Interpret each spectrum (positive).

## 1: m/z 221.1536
95.0492 (100) <C6H7O+> / 221.1535 (18) <precursor> / 203.1432 (11) <C14H19O+ (loss of H2O)> / 185.1325 (9) <C14H17+ (loss of 2 H2O)> / 161.1325 (9) <C12H17+ (loss of C2H4O2)> /
119.0856 (8) <C9H11+> / 121.1012 (7) <C9H13+> / 145.1012 (7) <C11H13+ (loss of C3H8O2)> / 163.1118 (6) <C11H15O+ (loss of C3H6O)> / 147.0804 (5) <C10H11O+ (loss of C4H10O)> /
107.0856 (5) <C8H11+> / 105.0700 (5) <C8H9+> / 81.0337 (5) <C5H5O+> / 133.1012 (4) <C10H13+ (loss of C4H8O2)> / 177.1275 (4) <C12H17O+ (loss of C2H4O)> /
159.1169 (4) <C12H15+ (loss of C2H6O2)> / 93.0699 (4) <C7H9+>
Result: The ion is C14H21O2+. Elutes at 542 s.

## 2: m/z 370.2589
168.1384 (100) <C10H18NO+> / 154.1227 (69) <C9H16NO+> / 186.1489 (57) <C10H20NO2+> / 172.1333 (57) <C9H18NO2+> / 140.1071 (20) /
352.2485 (15) <C20H34NO4+ (loss of H2O)> / 182.1541 (14) <C11H20NO+> / 352.2867 (12) / 109.1013 (12) <C8H13+> / 144.1383 (11) /
95.0856 (10) <C7H11+> / 81.0700 (9) <C6H9+> / 125.0962 (8) <C8H13O+> / 107.0856 (8) <C8H11+> / 200.1647 (7) <C11H22NO2+> /
320.2224 (7) <C19H30NO3+ (loss of CH6O2)> / 97.1013 (7) <C7H13+> / 133.1014 (6) <C10H13+> / 353.2316 (6) <C20H33O5+ (loss of NH3)> / 151.1119 (6) <C10H15O+> /
103.0753 (6) <C5H11O2+> / 93.0701 (6) <C7H9+> / 228.1961 (5) <C13H26NO2+> / 121.1013 (5) <C9H13+> / 198.1494 (5) <C11H20NO2+> /
277.0433 (5) / 83.0856 (5) <C6H11+> / 335.2210 (5) <C20H31O4+ (loss of H2O + NH3)> / 105.0334 (5) <C7H5O+> / 142.1591 (5) /
334.2367 (5) / 137.0961 (5) <C9H13O+> / 143.1069 (5) <C8H15O2+> / 338.2356 (4)
Result: The ion is C20H36NO5+. Elutes at 556 s.

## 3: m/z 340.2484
112.0757 (100) / 130.0864 (100) / 95.0856 (16) <C7H11+> / 140.1070 (14) / 121.1013 (11) <C9H13+> /
154.1227 (11) <C9H16NO+> / 168.1384 (11) <C10H18NO+> / 126.0914 (9) / 109.1013 (8) <C8H13+> / 81.0701 (8) <C6H9+> /
158.1178 (7) <C8H16NO2+> / 305.2109 (7) <C19H29O3+ (loss of H2O + NH3)> / 186.1492 (7) <C10H20NO2+> / 322.2536 (7) / 287.2005 (6) <C19H27O2+ (loss of 2 H2O + NH3)> /
172.1335 (6) <C9H18NO2+> / 107.0856 (6) <C8H11+> / 133.1011 (6) <C10H13+> / 93.0698 (6) <C7H9+> / 290.2122 (6) <C18H28NO2+ (loss of CH6O2)> /
135.1169 (5) <C10H15+> / 84.0809 (5) / 144.1020 (5) / 123.1169 (5) <C9H15+> / 277.2152 (5) /
113.0597 (5) <C6H9O2+> / 113.0961 (5) <C7H13O+> / 85.0650 (5) <C5H9O+> / 259.2060 (4) <C18H27O+ (loss of CH7NO3)> / 83.0857 (4) <C6H11+>
Result: The ion is C19H34NO4+. Elutes at 552 s.

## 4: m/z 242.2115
95.0856 (100) <C7H11+> / 189.1639 (73) <C14H21+ (loss of 2 H2O + NH3)> / 109.1013 (59) <C8H13+> / 97.1013 (58) <C7H13+> / 81.0701 (57) <C6H9+> /
83.0857 (42) <C6H11+> / 207.1746 (39) <C14H23O+ (loss of H2O + NH3)> / 123.1169 (32) <C9H15+> / 133.1013 (29) <C10H13+> / 242.2121 (27) <precursor> /
107.0856 (21) <C8H11+> / 121.1012 (20) <C9H13+> / 147.1169 (18) <C11H15+ (loss of C3H13NO2)> / 111.1168 (17) <C8H15+> / 125.0961 (17) <C8H13O+> /
119.0855 (14) <C9H11+> / 93.0700 (13) <C7H9+> / 137.0962 (12) / 151.1118 (12) / 225.1850 (12) <C14H25O2+ (loss of NH3)> /
165.1636 (10) <C12H21+ (loss of C2H7NO2)> / 85.0649 (9) <C5H9O+> / 111.0806 (9) <C7H11O+> / 161.1327 (8) <C12H17+ (loss of C2H11NO2)> / 79.0544 (8) <C6H7+> /
105.0701 (8) <C8H9+> / 135.1170 (8) / 91.0542 (6) <C7H7+> / 130.1593 (6) <C8H20N+> / 149.1327 (6) <C11H17+ (loss of C3H11NO2)> /
97.0650 (6) <C6H9O+> / 165.1273 (6) <C11H17O+ (loss of C3H11NO)> / 123.0805 (5) <C8H11O+> / 214.2162 (5) <C13H28NO+ (loss of CO)> / 224.2009 (5) <C14H26NO+ (loss of H2O)> /
192.1829 (5)
Result: The ion is C14H28NO2+. Elutes at 549 s.

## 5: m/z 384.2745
168.1384 (100) <C10H18NO+> / 186.1490 (44) <C10H20NO2+> / 366.2641 (18) <C21H36NO4+ (loss of H2O)> / 198.1489 (12) <C11H20NO2+> / 348.2534 (10) <C21H34NO3+ (loss of 2 H2O)> /
154.1226 (7) <C9H16NO+> / 152.1434 (5) <C10H18N+> / 135.1168 (5) <C10H15+> / 182.1539 (5) <C11H20NO+> / 81.0700 (4) <C6H9+>
Result: The ion is C21H38NO5+. Elutes at 538 s.

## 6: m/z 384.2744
154.1227 (100) <C9H16NO+> / 149.0598 (50) <C9H9O2+> / 172.1333 (45) <C9H18NO2+> / 201.1122 (35) <C10H17O4+> / 105.0336 (30) <C7H5O+> /
348.2535 (11) <C21H34NO3+ (loss of 2 H2O)> / 109.1012 (9) <C8H13+> / 366.2646 (7) <C21H36NO4+ (loss of H2O)> / 140.1070 (6) <C8H14NO+>
Result: The ion is C21H38NO5+. Elutes at 544 s.

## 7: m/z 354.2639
154.1228 (100) <C9H16NO+> / 182.1541 (95) <C11H20NO+> / 172.1333 (61) <C9H18NO2+> / 200.1646 (56) <C11H22NO2+> / 109.1012 (15) <C8H13+> /
336.2530 (15) <C20H34NO3+ (loss of H2O)> / 168.1384 (12) <C10H18NO+> / 81.0701 (8) <C6H9+> / 95.0856 (8) <C7H11+> / 186.1490 (8) <C10H20NO2+> /
140.1071 (5) <C8H14NO+> / 119.0856 (4) <C9H11+>
Result: The ion is C20H36NO4+. Elutes at 548 s.

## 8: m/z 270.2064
217.1588 (100) <C15H21O+ (loss of 2 H2O + NH3)> / 235.1693 (83) <C15H23O2+ (loss of H2O + NH3)> / 175.1481 (22) <C13H19+ (loss of C2H9NO3)> / 253.1799 (21) <C15H25O3+ (loss of NH3)> / 133.1012 (21) <C10H13+> /
199.1481 (20) <C15H19+ (loss of H9NO3)> / 177.1274 (20) <C12H17O+ (loss of C3H11NO2)> / 159.1169 (18) <C12H15+> / 121.1012 (18) <C9H13+> / 119.0856 (13) <C9H11+> /
179.1067 (12) / 173.1326 (9) <C13H17+ (loss of C2H11NO3)> / 147.1168 (8) <C11H15+> / 189.1638 (8) <C14H21+ (loss of CH7NO3)> / 97.0648 (8) <C6H9O+> /
95.0855 (8) <C7H11+> / 107.0855 (7) <C8H11+> / 135.1169 (6) <C10H15+> / 157.1013 (5) <C12H13+> / 109.1012 (5) <C8H13+> /
127.0754 (5) <C7H11O2+> / 195.1381 (5) <C12H19O2+ (loss of C3H9NO)> / 81.0700 (5) <C6H9+> / 161.0962 (5) / 175.1122 (5) <C12H15O+ (loss of C3H13NO2)> /
121.0649 (4) <C8H9O+> / 193.1588 (4) <C13H21O+ (loss of C2H7NO2)>
Result: C15H28NO3+; most likely C15H24O3 as [M+NH4]+. No structure assigned. Elutes at 536 s.

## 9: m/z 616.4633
117.0911 (100) <C6H13O2+> / 175.1329 (42) <C9H19O3+> / 115.0754 (25) <C6H11O2+> / 233.1746 (20) <C12H25O4+> / 99.0804 (9) <C6H11O+> /
154.1231 (5) <C9H16NO+> / 291.2168 (5) <C15H31O5+> / 101.0961 (4) <C6H13O+> / 89.0598 (4) <C4H9O2+>
Result: [M+NH4]+ of C30H62O11: PPG (10), CC(O)COC(C)COC(C)COC(C)COC(C)COC(C)COC(C)COC(C)COC(C)COC(C)CO, or an isomer much like it. Elutes at 559 s.
Possible structures for C30H62O11 [M+NH4]+ (probability): PPG (10), CC(O)COC(C)COC(C)COC(C)COC(C)COC(C)COC(C)COC(C)COC(C)COC(C)CO: 0.47; CC(O)COC(C)COC(C)COC(C)COC(C)COCC(C)OCC(C)OCC(C)OCC(C)OCC(C)O: 0.10; something else: 0.43

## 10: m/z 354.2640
154.1227 (100) <C9H16NO+> / 182.1539 (70) <C11H20NO+> / 172.1332 (65) <C9H18NO2+> / 200.1644 (42) <C11H22NO2+> / 140.1070 (14) <C8H14NO+> /
109.1012 (13) <C8H13+> / 336.2529 (12) <C20H34NO3+ (loss of H2O)> / 95.0855 (9) <C7H11+> / 158.1176 (9) <C8H16NO2+> / 81.0700 (6) <C6H9+> /
168.1383 (4) <C10H18NO+>
Result: The ion is C20H36NO4+. Elutes at 554 s.

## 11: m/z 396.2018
149.0598 (100) <C9H9O2+> / 151.0754 (47) <C9H11O2+> / 169.0860 (46) <C9H13O3+> / 211.0966 (32) <C11H15O4+> / 133.0649 (16) <C9H9O+> /
105.0336 (12) <C7H5O+> / 125.0598 (7) <C7H9O2+> / 123.0806 (6) <C8H11O+> / 105.0699 (5) <C8H9+>
Result: C20H30NO7+; most likely C20H26O7 as [M+NH4]+. No structure assigned. Elutes at 540 s.

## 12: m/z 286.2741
268.2637 (100) <C17H34NO+ (loss of H2O)> / 86.0602 (26) <C4H8NO+> / 100.0757 (9) <C5H10NO+>
Result: C17H36NO2+; most likely C17H35NO2 as [M+H]+. No structure assigned. Elutes at 544 s.

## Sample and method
Source given for the study: environmental samples
Acquired on: Q Exactive
Study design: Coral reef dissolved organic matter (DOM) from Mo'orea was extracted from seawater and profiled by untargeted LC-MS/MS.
Method: Q Exactive LC-MS/MS, PPL extract
Material: seawater DOM (PPL extract)
Setting: coral reef, Mo'orea
Title: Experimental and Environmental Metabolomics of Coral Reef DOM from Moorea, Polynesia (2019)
